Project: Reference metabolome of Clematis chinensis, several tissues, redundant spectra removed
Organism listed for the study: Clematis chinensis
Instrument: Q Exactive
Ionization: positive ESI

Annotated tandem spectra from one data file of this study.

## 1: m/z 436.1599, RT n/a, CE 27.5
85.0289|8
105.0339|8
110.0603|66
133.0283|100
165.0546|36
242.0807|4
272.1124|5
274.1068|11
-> Best ion formula, uncertain: C21H26NO9+. Confidence 0.60.
Fragment ions: 274.1068: C15H16NO4+ loss of C6H10O5 | 272.1124: C12H18NO6+ loss of C9H8O3 | 242.0807: C14H12NO3+ loss of C7H14O6 | 165.0546: C9H9O3+ | 133.0283: C8H5O2+ | 110.0603: C6H8NO+ | 105.0339: C7H5O+ | 85.0289: C4H5O2+

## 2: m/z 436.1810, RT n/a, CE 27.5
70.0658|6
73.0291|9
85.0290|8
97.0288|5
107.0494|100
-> Ion formula C18H30NO11+; adduct and structure open. Confidence 1.00.
Fragment ions: 107.0494: C7H7O+ | 97.0288: C5H5O2+ | 85.0290: C4H5O2+ | 73.0291: C3H5O2+

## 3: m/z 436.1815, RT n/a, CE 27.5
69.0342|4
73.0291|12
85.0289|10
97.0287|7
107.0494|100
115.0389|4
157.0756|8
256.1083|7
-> C18H30NO11+; most likely C18H26O11 as [M+NH4]+. No structure assigned. Confidence 0.94.
Structure candidates for C18H26O11 [M+NH4]+, most likely first: OCc1ccccc1OC1OC(COC2OCC(O)(CO)C2O)C(O)C(O)C1O 0.06 | OCc1ccc(OC2OC(COC3OCC(O)(CO)C3O)C(O)C(O)C2O)cc1 0.06 | OCC1(O)COC(OCC2OC(OCc3ccc(O)cc3)C(O)C(O)C2O)C1O 0.06 | OCC1OC(OCc2ccc(O)cc2)C(O)C(O)C1(O)C1OCC(O)(CO)C1O 0.04 | not listed 0.78
Fragment ions: 115.0389: C5H7O3+ | 107.0494: C7H7O+ | 97.0287: C5H5O2+ | 85.0289: C4H5O2+ | 73.0291: C3H5O2+ | 69.0342: C4H5O+

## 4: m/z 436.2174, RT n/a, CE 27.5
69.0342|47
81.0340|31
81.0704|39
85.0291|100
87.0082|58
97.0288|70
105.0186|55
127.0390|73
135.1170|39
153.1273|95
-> C19H34NO10+; most likely C19H30O10 as [M+NH4]+. No structure assigned. Confidence 0.97.
Fragment ions: 153.1273: C10H17O+ | 135.1170: C10H15+ | 127.0390: C6H7O3+ | 105.0186: C3H5O4+ | 97.0288: C5H5O2+ | 87.0082: C3H3O3+ | 85.0291: C4H5O2+ | 81.0704: C6H9+ | 81.0340: C5H5O+ | 69.0342: C4H5O+

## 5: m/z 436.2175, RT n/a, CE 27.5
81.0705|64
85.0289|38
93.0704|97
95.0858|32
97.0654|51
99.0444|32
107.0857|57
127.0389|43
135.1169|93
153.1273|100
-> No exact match. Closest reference: 2-[(2E)-4-hydroxy-3,7-dimethylocta-2,6-dienoxy]-6-(hydroxymethyl)oxane-3,4,5-triol, CC(C)=CCC(O)C(C)=CCOC1OC(CO)C(O)C(O)C1O ([M+NH4]+ 350.2173), shifted by +86.0004 (+C3H2O3). Ion C19H34NO10+, neutral C19H30O10. Treat the relationship as a lead only.
Fragment ions: 153.1273: C10H17O+ | 135.1169: C10H15+ | 127.0389: C6H7O3+ | 107.0857: C8H11+ | 97.0654: C6H9O+ | 95.0858: C7H11+ | 93.0704: C7H9+ | 85.0289: C4H5O2+ | 81.0705: C6H9+
